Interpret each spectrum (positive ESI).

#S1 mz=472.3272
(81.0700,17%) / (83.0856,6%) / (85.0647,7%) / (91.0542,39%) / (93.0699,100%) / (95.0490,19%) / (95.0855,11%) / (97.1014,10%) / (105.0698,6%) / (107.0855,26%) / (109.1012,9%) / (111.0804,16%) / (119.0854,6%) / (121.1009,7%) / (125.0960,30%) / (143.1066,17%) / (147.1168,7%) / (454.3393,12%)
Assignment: Tentative composition C25H46NO7+. Confidence 0.62. tR 5.9 min.
Peak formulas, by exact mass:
- m/z 81.0700 C6H9+
- m/z 83.0856 C6H11+
- m/z 85.0647 C5H9O+
- m/z 91.0542 C7H7+
- m/z 93.0699 C7H9+
- m/z 95.0490 C6H7O+
- m/z 95.0855 C7H11+
- m/z 97.1014 C7H13+
- m/z 105.0698 C8H9+
- m/z 107.0855 C8H11+
- m/z 109.1012 C8H13+
- m/z 111.0804 C7H11O+
- m/z 119.0854 C9H11+
- m/z 143.1066 C8H15O2+
- m/z 147.1168 C11H15+

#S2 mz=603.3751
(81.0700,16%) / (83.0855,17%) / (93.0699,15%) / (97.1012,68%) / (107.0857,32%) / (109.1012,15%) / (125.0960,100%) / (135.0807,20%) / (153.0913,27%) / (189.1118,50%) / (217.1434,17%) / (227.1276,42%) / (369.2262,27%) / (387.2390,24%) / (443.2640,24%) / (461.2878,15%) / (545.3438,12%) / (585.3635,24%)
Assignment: C31H55O11+; most likely C31H54O11 as [M+H]+. No structure assigned. Confidence 0.95. tR 5.9 min.
Peak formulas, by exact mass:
- m/z 81.0700 C6H9+
- m/z 83.0855 C6H11+
- m/z 93.0699 C7H9+
- m/z 97.1012 C7H13+
- m/z 107.0857 C8H11+
- m/z 109.1012 C8H13+
- m/z 153.0913 C9H13O2+
- m/z 189.1118 C9H17O4+
- m/z 217.1434 C11H21O4+
- m/z 227.1276 C12H19O4+
- m/z 369.2262 C20H33O6+
- m/z 387.2390 C20H35O7+
- m/z 443.2640 C23H39O8+ loss of C8H16O3
- m/z 585.3635 C31H53O10+ loss of H2O

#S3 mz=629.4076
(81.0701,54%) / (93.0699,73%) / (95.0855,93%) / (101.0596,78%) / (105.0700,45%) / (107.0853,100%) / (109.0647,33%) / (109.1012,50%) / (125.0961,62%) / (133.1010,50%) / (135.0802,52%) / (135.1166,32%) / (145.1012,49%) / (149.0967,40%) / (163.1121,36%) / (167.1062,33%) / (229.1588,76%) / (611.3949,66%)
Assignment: Ion C37H57O8+; neutral C37H56O8, RDBE 10; structure open. tR 6.1 min.
Peak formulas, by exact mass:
- m/z 81.0701 C6H9+
- m/z 93.0699 C7H9+
- m/z 95.0855 C7H11+
- m/z 101.0596 C5H9O2+
- m/z 105.0700 C8H9+
- m/z 107.0853 C8H11+
- m/z 109.0647 C7H9O+
- m/z 109.1012 C8H13+
- m/z 133.1010 C10H13+
- m/z 135.1166 C10H15+
- m/z 145.1012 C11H13+
- m/z 149.0967 C10H13O+
- m/z 163.1121 C11H15O+
- m/z 167.1062 C10H15O2+
- m/z 229.1588 C16H21O+
- m/z 611.3949 C37H55O7+ loss of H2O

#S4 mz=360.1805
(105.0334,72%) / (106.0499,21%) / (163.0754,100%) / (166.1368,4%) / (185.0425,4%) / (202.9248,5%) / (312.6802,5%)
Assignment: The ion is C20H26NO5+. Confidence 0.99. tR 6.1 min.
Peak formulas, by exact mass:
- m/z 105.0334 C7H5O+
- m/z 163.0754 C10H11O2+ loss of C10H15NO3

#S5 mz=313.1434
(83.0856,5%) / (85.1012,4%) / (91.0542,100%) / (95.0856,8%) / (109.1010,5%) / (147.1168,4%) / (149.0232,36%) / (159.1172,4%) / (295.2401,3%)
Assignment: The ion is C19H21O4+. Possibly formed in the source. Confidence 1.00. tR 6.2 min.
Peak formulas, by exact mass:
- m/z 83.0856 C6H11+
- m/z 91.0542 C7H7+
- m/z 95.0856 C7H11+
- m/z 109.1010 C8H13+
- m/z 149.0232 C8H5O3+ loss of C11H16O

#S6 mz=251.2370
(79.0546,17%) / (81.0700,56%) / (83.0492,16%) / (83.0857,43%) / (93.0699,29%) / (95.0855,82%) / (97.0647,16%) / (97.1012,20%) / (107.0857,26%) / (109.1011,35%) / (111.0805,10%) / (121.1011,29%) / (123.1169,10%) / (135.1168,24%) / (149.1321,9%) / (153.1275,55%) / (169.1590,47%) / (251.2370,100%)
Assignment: The ion is C17H31O+. Confidence 0.99. tR 6.4 min.
Peak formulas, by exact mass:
- m/z 79.0546 C6H7+ loss of C11H24O
- m/z 81.0700 C6H9+ loss of C11H22O
- m/z 83.0492 C5H7O+ loss of C12H24
- m/z 83.0857 C6H11+ loss of C11H20O
- m/z 93.0699 C7H9+ loss of C10H22O
- m/z 95.0855 C7H11+ loss of C10H20O
- m/z 97.0647 C6H9O+ loss of C11H22
- m/z 97.1012 C7H13+ loss of C10H18O
- m/z 107.0857 C8H11+ loss of C9H20O
- m/z 109.1011 C8H13+ loss of C9H18O
- m/z 111.0805 C7H11O+ loss of C10H20
- m/z 123.1169 C9H15+ loss of C8H16O
- m/z 135.1168 C10H15+ loss of C7H16O
- m/z 149.1321 C11H17+ loss of C6H14O
- m/z 153.1275 C10H17O+ loss of C7H14
- m/z 169.1590 C11H21O+ loss of C6H10
- m/z 251.2370 C17H31O+ (precursor)

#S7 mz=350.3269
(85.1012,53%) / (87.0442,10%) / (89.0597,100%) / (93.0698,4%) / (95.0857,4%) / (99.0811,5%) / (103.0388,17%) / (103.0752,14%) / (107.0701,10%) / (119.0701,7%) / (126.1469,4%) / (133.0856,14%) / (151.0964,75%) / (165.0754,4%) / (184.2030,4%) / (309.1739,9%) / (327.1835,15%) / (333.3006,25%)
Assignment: C19H44NO4+; most likely C19H40O4 as [M+NH4]+. No structure assigned. Likely class: Organooxygen compounds. Confidence 0.92. tR 6.6 min.
Possible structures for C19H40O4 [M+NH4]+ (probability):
- 2-[2-(2-tridecoxyethoxy)ethoxy]ethanol, CCCCCCCCCCCCCOCCOCCOCCO, p=46%
- 2-[2-[2-(11-methyldodecoxy)ethoxy]ethoxy]ethanol, CC(C)CCCCCCCCCCOCCOCCOCCO, p=5%
- CCCCCCCCCCCCOCCCOCCOCCO (in silico), p=3%
- none of these, p=46%
Peak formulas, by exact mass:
- m/z 85.1012 C6H13+
- m/z 87.0442 C4H7O2+
- m/z 95.0857 C7H11+
- m/z 99.0811 C6H11O+
- m/z 103.0388 C4H7O3+
- m/z 103.0752 C5H11O2+
- m/z 107.0701 C4H11O3+
- m/z 119.0701 C5H11O3+
- m/z 151.0964 C6H15O4+ loss of C13H29N
- m/z 333.3006 C19H41O4+ loss of NH3

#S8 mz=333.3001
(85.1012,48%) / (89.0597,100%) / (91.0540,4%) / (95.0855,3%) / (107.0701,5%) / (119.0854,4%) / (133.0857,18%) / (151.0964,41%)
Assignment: The ion is C19H41O4+. Confidence 1.00. tR 6.7 min.
Peak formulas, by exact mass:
- m/z 85.1012 C6H13+
- m/z 107.0701 C4H11O3+
- m/z 151.0964 C6H15O4+ loss of C13H26

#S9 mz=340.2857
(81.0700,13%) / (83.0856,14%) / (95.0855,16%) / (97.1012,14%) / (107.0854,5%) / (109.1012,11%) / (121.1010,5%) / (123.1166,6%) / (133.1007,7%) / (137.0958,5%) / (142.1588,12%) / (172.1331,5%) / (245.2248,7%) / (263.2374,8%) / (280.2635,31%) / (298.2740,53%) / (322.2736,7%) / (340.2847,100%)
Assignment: The ion is C20H38NO3+. Confidence 1.00. tR 6.7 min.
Peak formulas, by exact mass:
- m/z 81.0700 C6H9+
- m/z 83.0856 C6H11+
- m/z 95.0855 C7H11+
- m/z 97.1012 C7H13+
- m/z 107.0854 C8H11+
- m/z 109.1012 C8H13+
- m/z 123.1166 C9H15+
- m/z 133.1007 C10H13+
- m/z 137.0958 C9H13O+
- m/z 142.1588 C9H20N+ loss of C11H18O3
- m/z 172.1331 C9H18NO2+ loss of C11H20O
- m/z 263.2374 C18H31O+ loss of C2H7NO2
- m/z 280.2635 C18H34NO+ loss of C2H4O2
- m/z 298.2740 C18H36NO2+ loss of C2H2O
- m/z 322.2736 C20H36NO2+ loss of H2O
- m/z 340.2847 C20H38NO3+ (precursor)

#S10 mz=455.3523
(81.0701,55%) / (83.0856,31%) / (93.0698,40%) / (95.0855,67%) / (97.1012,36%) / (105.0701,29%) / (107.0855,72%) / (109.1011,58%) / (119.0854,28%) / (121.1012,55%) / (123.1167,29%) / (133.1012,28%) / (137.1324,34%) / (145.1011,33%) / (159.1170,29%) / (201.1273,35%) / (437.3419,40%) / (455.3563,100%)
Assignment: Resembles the [M+H]+ spectrum of Ergosterol peroxide (CC(C)C(C)C=CC(C)C1CCC2C1(C)CCC1C23C=CC2(CC(O)CCC12C)OO3, m/z 429.3363); the precursor differs by +C2H2. 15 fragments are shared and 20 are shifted. Likely C30H46O3, observed as [M+H]+. Reads as C2H2 more (two carbons and a double bond). The formula is firmer than the structure. tR 6.7 min.
Peak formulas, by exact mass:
- m/z 81.0701 C6H9+
- m/z 83.0856 C6H11+
- m/z 93.0698 C7H9+
- m/z 95.0855 C7H11+
- m/z 97.1012 C7H13+
- m/z 105.0701 C8H9+
- m/z 107.0855 C8H11+
- m/z 109.1011 C8H13+
- m/z 119.0854 C9H11+
- m/z 123.1167 C9H15+
- m/z 133.1012 C10H13+
- m/z 137.1324 C10H17+
- m/z 145.1011 C11H13+
- m/z 159.1170 C12H15+
- m/z 201.1273 C14H17O+
- m/z 437.3419 C30H45O2+ loss of H2O
- m/z 455.3563 C30H47O3+ (precursor)

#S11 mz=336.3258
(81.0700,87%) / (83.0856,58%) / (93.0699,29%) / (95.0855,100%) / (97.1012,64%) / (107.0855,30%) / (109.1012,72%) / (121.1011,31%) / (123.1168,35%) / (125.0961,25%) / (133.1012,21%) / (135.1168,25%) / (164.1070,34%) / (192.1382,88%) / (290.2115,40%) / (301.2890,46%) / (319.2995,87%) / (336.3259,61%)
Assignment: C22H42NO+; most likely C22H41NO as [M+H]+. No structure assigned. Confidence 0.93. tR 6.8 min.
Peak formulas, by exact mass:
- m/z 81.0700 C6H9+
- m/z 83.0856 C6H11+
- m/z 93.0699 C7H9+
- m/z 95.0855 C7H11+
- m/z 97.1012 C7H13+
- m/z 107.0855 C8H11+
- m/z 109.1012 C8H13+
- m/z 123.1168 C9H15+
- m/z 133.1012 C10H13+
- m/z 135.1168 C10H15+
- m/z 301.2890 C22H37+ loss of H2O + NH3
- m/z 319.2995 C22H39O+ loss of NH3
- m/z 336.3259 C22H42NO+ (precursor)

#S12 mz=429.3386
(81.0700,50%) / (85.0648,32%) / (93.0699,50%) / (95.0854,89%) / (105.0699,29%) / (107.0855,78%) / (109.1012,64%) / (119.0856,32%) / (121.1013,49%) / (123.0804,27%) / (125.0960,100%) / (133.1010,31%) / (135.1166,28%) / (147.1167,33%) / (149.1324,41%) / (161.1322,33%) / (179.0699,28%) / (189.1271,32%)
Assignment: The ion is best explained as C28H45O3+. tR 6.9 min.
Peak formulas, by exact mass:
- m/z 81.0700 C6H9+
- m/z 85.0648 C5H9O+
- m/z 93.0699 C7H9+
- m/z 95.0854 C7H11+
- m/z 105.0699 C8H9+
- m/z 107.0855 C8H11+
- m/z 109.1012 C8H13+
- m/z 119.0856 C9H11+
- m/z 133.1010 C10H13+
- m/z 135.1166 C10H15+
- m/z 147.1167 C11H15+
- m/z 149.1324 C11H17+
- m/z 161.1322 C12H17+
- m/z 179.0699 C10H11O3+
- m/z 189.1271 C13H17O+

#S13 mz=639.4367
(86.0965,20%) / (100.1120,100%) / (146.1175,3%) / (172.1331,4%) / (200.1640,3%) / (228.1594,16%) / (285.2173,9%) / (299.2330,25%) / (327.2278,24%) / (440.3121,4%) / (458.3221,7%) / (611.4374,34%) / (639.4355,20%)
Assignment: C33H59N4O8+; most likely C33H58N4O8 as [M+H]+. No structure assigned. Confidence 1.00. tR 6.9 min.
Possible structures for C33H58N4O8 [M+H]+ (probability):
- Sporidesmolide-I, CC(C)CC1N=C(O)C(C(C)C)N=C(O)C(C(C)C)OC(=O)C(CC(C)C)N(C)C(=O)C(C(C)C)N=C(O)C(C(C)C)OC1=O, p=30%
- CC(C)CC1NC(=O)C(C(C)C)NC(=O)CC(C)COC(=O)C(CC(C)C)N(C)C(=O)C(C(C)C)NC(=O)C(C(C)C)OC1=O, p=15%
- none of these, p=55%
Peak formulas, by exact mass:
- m/z 86.0965 C5H12N+
- m/z 100.1120 C6H14N+
- m/z 228.1594 C12H22NO3+
- m/z 285.2173 C15H29N2O3+
- m/z 299.2330 C16H31N2O3+
- m/z 327.2278 C17H31N2O4+
- m/z 458.3221 C23H44N3O6+ loss of C10H15NO2
- m/z 611.4374 C32H59N4O7+ loss of CO
- m/z 639.4355 C33H59N4O8+ (precursor)

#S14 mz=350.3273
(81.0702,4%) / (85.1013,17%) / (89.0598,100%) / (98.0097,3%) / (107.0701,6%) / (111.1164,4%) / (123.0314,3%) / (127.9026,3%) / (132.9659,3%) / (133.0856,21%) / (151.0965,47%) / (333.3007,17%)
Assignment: C19H44NO4+; most likely C19H40O4 as [M+NH4]+. No structure assigned. Confidence 0.91. tR 7.0 min.
Possible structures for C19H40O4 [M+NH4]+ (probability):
- 2-[2-(2-tridecoxyethoxy)ethoxy]ethanol, CCCCCCCCCCCCCOCCOCCOCCO, p=50%
- 2-[2-(2-tridecan-2-yloxyethoxy)ethoxy]ethanol, CCCCCCCCCCCC(C)OCCOCCOCCO, p=9%
- none of these, p=41%
Peak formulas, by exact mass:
- m/z 81.0702 C6H9+
- m/z 85.1013 C6H13+
- m/z 107.0701 C4H11O3+
- m/z 151.0965 C6H15O4+ loss of C13H29N
- m/z 333.3007 C19H41O4+ loss of NH3

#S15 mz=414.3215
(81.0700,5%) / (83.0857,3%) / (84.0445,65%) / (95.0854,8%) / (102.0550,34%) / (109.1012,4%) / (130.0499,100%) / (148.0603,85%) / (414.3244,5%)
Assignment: C23H43NO5, seen as [M+H]+. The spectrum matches Glu-C18:0, CCCCCCCCCCCCCCCCCC(=O)NC(CCC(=O)O)C(=O)O (MSI level 2). Chain, branch and double-bond positions are not determined. tR 7.0 min.
Peak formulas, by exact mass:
- m/z 81.0700 C6H9+
- m/z 83.0857 C6H11+
- m/z 84.0445 C4H6NO+
- m/z 95.0854 C7H11+
- m/z 102.0550 C4H8NO2+
- m/z 109.1012 C8H13+
- m/z 130.0499 C5H8NO3+
- m/z 148.0603 C5H10NO4+
- m/z 414.3244 C23H44NO5+ (precursor)

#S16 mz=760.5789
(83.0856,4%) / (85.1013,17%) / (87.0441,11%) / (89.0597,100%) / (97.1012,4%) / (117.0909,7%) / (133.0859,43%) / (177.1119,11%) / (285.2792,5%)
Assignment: C38H82NO13+; most likely C38H78O13 as [M+NH4]+. No structure assigned. Confidence 0.97. tR 7.1 min.
Possible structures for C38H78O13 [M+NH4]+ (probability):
- CCCCCCCCCCCCCCOCCOCCOCCOCCOCCOCCOCCOCCOCCOCCOCCOCCO, p=30%
- none of these, p=70%
Peak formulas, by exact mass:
- m/z 85.1013 C6H13+
- m/z 87.0441 C4H7O2+
- m/z 89.0597 C4H9O2+
- m/z 117.0909 C6H13O2+
- m/z 133.0859 C6H13O3+
- m/z 177.1119 C8H17O4+
- m/z 285.2792 C18H37O2+

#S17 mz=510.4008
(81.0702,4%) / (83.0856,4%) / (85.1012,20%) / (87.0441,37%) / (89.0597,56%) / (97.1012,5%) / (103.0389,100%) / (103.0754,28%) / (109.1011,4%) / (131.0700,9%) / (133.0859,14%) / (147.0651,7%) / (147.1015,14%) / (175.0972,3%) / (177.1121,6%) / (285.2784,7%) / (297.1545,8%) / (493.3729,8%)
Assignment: C26H56NO8+; most likely C26H52O8 as [M+NH4]+. No structure assigned. Confidence 0.95. tR 7.2 min.
Possible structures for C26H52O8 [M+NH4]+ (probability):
- CCCCCCCCCCCCCCOCCOCCOCCOCCOCCOCC(=O)O, p=13%
- none of these, p=87%
Peak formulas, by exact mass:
- m/z 83.0856 C6H11+
- m/z 85.1012 C6H13+
- m/z 87.0441 C4H7O2+
- m/z 89.0597 C4H9O2+
- m/z 97.1012 C7H13+
- m/z 103.0389 C4H7O3+
- m/z 103.0754 C5H11O2+
- m/z 109.1011 C8H13+
- m/z 131.0700 C6H11O3+
- m/z 133.0859 C6H13O3+
- m/z 147.0651 C6H11O4+
- m/z 147.1015 C7H15O3+
- m/z 177.1121 C8H17O4+
- m/z 285.2784 C18H37O2+
- m/z 297.1545 C12H25O8+
- m/z 493.3729 C26H53O8+ loss of NH3

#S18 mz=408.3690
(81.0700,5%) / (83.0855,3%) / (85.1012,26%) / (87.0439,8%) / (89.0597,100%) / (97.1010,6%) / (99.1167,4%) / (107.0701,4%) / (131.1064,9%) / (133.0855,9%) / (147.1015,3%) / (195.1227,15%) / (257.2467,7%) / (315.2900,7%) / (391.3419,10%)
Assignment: C22H50NO5+; most likely C22H46O5 as [M+NH4]+. No structure assigned. Confidence 0.99. tR 7.3 min.
Possible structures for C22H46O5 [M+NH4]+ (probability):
- CCCCCCCCCCCCOCCOCCOCC(C)OCC(C)O (in silico), p=5%
- 2-[2-[2-(2-tetradecoxyethoxy)ethoxy]ethoxy]ethanol, CCCCCCCCCCCCCCOCCOCCOCCOCCO, p=5%
- none of these, p=90%
Peak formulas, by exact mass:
- m/z 81.0700 C6H9+
- m/z 85.1012 C6H13+
- m/z 87.0439 C4H7O2+
- m/z 97.1010 C7H13+
- m/z 107.0701 C4H11O3+
- m/z 131.1064 C7H15O2+
- m/z 195.1227 C8H19O5+
- m/z 315.2900 C19H39O3+ loss of C3H11NO2
- m/z 391.3419 C22H47O5+ loss of NH3

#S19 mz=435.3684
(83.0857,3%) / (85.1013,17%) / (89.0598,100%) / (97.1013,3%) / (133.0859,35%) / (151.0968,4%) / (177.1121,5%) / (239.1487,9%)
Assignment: The ion is C24H51O6+. Confidence 1.00. tR 7.3 min.
Peak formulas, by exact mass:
- m/z 85.1013 C6H13+
- m/z 239.1487 C10H23O6+ loss of C14H28

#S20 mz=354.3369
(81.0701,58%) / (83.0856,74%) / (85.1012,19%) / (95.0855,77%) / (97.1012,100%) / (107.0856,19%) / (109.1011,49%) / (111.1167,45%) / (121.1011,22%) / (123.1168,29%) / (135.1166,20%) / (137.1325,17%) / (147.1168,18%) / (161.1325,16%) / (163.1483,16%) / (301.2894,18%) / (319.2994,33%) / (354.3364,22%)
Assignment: The ion is C22H44NO2+. Confidence 0.96. tR 7.3 min.
Peak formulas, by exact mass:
- m/z 81.0701 C6H9+
- m/z 83.0856 C6H11+
- m/z 85.1012 C6H13+
- m/z 95.0855 C7H11+
- m/z 97.1012 C7H13+
- m/z 107.0856 C8H11+
- m/z 109.1011 C8H13+
- m/z 111.1167 C8H15+
- m/z 123.1168 C9H15+
- m/z 135.1166 C10H15+
- m/z 137.1325 C10H17+
- m/z 147.1168 C11H15+
- m/z 161.1325 C12H17+ loss of C10H27NO2
- m/z 163.1483 C12H19+ loss of C10H25NO2
- m/z 301.2894 C22H37+ loss of 2 H2O + NH3
- m/z 319.2994 C22H39O+ loss of H2O + NH3
- m/z 354.3364 C22H44NO2+ (precursor)

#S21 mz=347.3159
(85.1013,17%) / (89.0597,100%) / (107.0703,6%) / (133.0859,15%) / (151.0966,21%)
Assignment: Level 3: related to the [M+H]+ ion of Triethylene Glycol Monododecyl Ether, CCCCCCCCCCCCOCCOCCOCCO, with +C2H4 (+28.0313 Da). (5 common, 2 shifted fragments) Likely C20H42O4, observed as [M+H]+. Suggests C2H4 more (chain two carbons longer, or two methyls). The scaffold is a hypothesis. tR 7.4 min.
Peak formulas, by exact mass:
- m/z 85.1013 C6H13+
- m/z 107.0703 C4H11O3+
- m/z 151.0966 C6H15O4+ loss of C14H28

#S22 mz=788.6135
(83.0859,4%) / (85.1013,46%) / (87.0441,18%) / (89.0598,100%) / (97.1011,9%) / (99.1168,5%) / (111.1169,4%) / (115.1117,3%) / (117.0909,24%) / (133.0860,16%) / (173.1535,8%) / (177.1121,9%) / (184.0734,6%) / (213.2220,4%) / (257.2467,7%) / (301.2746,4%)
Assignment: C40H86NO13+; most likely C40H82O13 as [M+NH4]+. No structure assigned. Likely class: Organooxygen compounds. Confidence 0.94. tR 7.4 min.
Peak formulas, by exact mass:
- m/z 83.0859 C6H11+
- m/z 85.1013 C6H13+
- m/z 87.0441 C4H7O2+
- m/z 89.0598 C4H9O2+
- m/z 97.1011 C7H13+
- m/z 99.1168 C7H15+
- m/z 111.1169 C8H15+
- m/z 117.0909 C6H13O2+
- m/z 133.0860 C6H13O3+
- m/z 173.1535 C10H21O2+
- m/z 177.1121 C8H17O4+
- m/z 257.2467 C16H33O2+
- m/z 301.2746 C18H37O3+

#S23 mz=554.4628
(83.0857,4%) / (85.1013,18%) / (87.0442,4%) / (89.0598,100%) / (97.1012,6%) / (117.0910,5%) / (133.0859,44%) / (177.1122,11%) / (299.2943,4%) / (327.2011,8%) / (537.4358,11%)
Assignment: C29H64NO8+; most likely C29H60O8 as [M+NH4]+. No structure assigned. Confidence 1.00. tR 7.6 min.
Possible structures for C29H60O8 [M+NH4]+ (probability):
- CCCCCCCCCCCCCCCOCCOCCOCCOCCOCCOCCOCCO, p=48%
- none of these, p=52%
Peak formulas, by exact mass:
- m/z 85.1013 C6H13+
- m/z 87.0442 C4H7O2+
- m/z 97.1012 C7H13+
- m/z 117.0910 C6H13O2+
- m/z 327.2011 C14H31O8+
- m/z 537.4358 C29H61O8+ loss of NH3

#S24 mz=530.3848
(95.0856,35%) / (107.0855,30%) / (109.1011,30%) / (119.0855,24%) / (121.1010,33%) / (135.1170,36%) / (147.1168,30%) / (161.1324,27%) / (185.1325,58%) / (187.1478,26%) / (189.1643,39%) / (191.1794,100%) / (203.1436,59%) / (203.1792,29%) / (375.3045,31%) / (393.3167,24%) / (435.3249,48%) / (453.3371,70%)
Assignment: C32H52NO5+; most likely C32H48O5 as [M+NH4]+. No structure assigned. Confidence 0.98. tR 7.6 min.
Peak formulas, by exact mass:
- m/z 95.0856 C7H11+
- m/z 107.0855 C8H11+
- m/z 109.1011 C8H13+
- m/z 119.0855 C9H11+
- m/z 135.1170 C10H15+
- m/z 147.1168 C11H15+
- m/z 161.1324 C12H17+
- m/z 185.1325 C14H17+
- m/z 187.1478 C14H19+
- m/z 189.1643 C14H21+
- m/z 191.1794 C14H23+
- m/z 203.1436 C14H19O+
- m/z 203.1792 C15H23+
- m/z 393.3167 C28H41O+ loss of C4H11NO4
- m/z 435.3249 C30H43O2+ loss of C2H9NO3
- m/z 453.3371 C30H45O3+ loss of C2H7NO2

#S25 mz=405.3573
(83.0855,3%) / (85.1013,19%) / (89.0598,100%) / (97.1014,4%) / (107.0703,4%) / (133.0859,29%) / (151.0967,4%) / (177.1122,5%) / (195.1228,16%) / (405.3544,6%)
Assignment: The ion is C23H49O5+. Likely class: Organooxygen compounds. Confidence 1.00. tR 7.7 min.
Peak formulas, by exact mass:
- m/z 85.1013 C6H13+
- m/z 97.1014 C7H13+
- m/z 107.0703 C4H11O3+
- m/z 151.0967 C6H15O4+
- m/z 195.1228 C8H19O5+
- m/z 405.3544 C23H49O5+ (precursor)

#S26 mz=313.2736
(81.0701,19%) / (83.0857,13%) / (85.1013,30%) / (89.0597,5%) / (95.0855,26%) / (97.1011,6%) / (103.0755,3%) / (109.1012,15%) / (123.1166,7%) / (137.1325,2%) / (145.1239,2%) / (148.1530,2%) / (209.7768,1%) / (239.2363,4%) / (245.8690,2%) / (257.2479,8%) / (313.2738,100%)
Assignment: The ion is C19H37O3+. Likely class: Glycerolipids. Confidence 1.00. tR 7.7 min.
Peak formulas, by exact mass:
- m/z 81.0701 C6H9+
- m/z 83.0857 C6H11+
- m/z 85.1013 C6H13+
- m/z 95.0855 C7H11+
- m/z 97.1011 C7H13+
- m/z 103.0755 C5H11O2+
- m/z 109.1012 C8H13+
- m/z 123.1166 C9H15+ loss of C10H22O3
- m/z 137.1325 C10H17+ loss of C9H20O3
- m/z 239.2363 C16H31O+ loss of C3H6O2
- m/z 257.2479 C16H33O2+ loss of C3H4O
- m/z 313.2738 C19H37O3+ (precursor)

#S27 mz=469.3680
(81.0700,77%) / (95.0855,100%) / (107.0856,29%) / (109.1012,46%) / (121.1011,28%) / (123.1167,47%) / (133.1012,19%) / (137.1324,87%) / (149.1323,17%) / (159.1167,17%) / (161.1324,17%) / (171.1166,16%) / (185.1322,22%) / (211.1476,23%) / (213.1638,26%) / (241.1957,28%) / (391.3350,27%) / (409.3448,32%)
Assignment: The ion is C31H49O3+. Confidence 1.00. tR 7.7 min.
Peak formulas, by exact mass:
- m/z 81.0700 C6H9+
- m/z 95.0855 C7H11+
- m/z 107.0856 C8H11+
- m/z 109.1012 C8H13+
- m/z 123.1167 C9H15+
- m/z 133.1012 C10H13+
- m/z 137.1324 C10H17+
- m/z 149.1323 C11H17+
- m/z 159.1167 C12H15+
- m/z 161.1324 C12H17+
- m/z 171.1166 C13H15+
- m/z 185.1322 C14H17+
- m/z 211.1476 C16H19+
- m/z 213.1638 C16H21+
- m/z 241.1957 C18H25+
- m/z 391.3350 C29H43+ loss of C2H6O3
- m/z 409.3448 C29H45O+ loss of C2H4O2

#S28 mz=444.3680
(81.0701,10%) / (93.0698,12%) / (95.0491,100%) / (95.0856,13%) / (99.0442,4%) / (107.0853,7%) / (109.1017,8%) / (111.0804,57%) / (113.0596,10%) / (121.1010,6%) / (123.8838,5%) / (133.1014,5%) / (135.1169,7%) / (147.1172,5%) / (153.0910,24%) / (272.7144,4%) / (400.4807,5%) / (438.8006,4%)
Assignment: Level 4: C25H50NO5+. tR 7.8 min.
Peak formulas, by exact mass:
- m/z 81.0701 C6H9+
- m/z 93.0698 C7H9+
- m/z 95.0491 C6H7O+
- m/z 95.0856 C7H11+
- m/z 107.0853 C8H11+
- m/z 109.1017 C8H13+
- m/z 111.0804 C7H11O+
- m/z 113.0596 C6H9O2+
- m/z 133.1014 C10H13+
- m/z 135.1169 C10H15+
- m/z 147.1172 C11H15+
- m/z 153.0910 C9H13O2+

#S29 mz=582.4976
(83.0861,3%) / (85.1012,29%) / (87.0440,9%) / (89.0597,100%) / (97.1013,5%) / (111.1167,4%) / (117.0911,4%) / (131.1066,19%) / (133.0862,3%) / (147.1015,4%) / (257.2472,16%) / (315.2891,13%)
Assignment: C31H68NO8+; most likely C31H64O8 as [M+NH4]+. No structure assigned. Confidence 0.95. tR 7.9 min.
Peak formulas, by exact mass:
- m/z 85.1012 C6H13+
- m/z 87.0440 C4H7O2+
- m/z 97.1013 C7H13+
- m/z 117.0911 C6H13O2+
- m/z 131.1066 C7H15O2+
- m/z 257.2472 C16H33O2+
- m/z 315.2891 C19H39O3+

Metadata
Organism listed for the study: Homo sapiens
Acquired on: Q Exactive
Material: surface swab
Setting: house
Extract: ethanol
Project: Homechem LCMS data
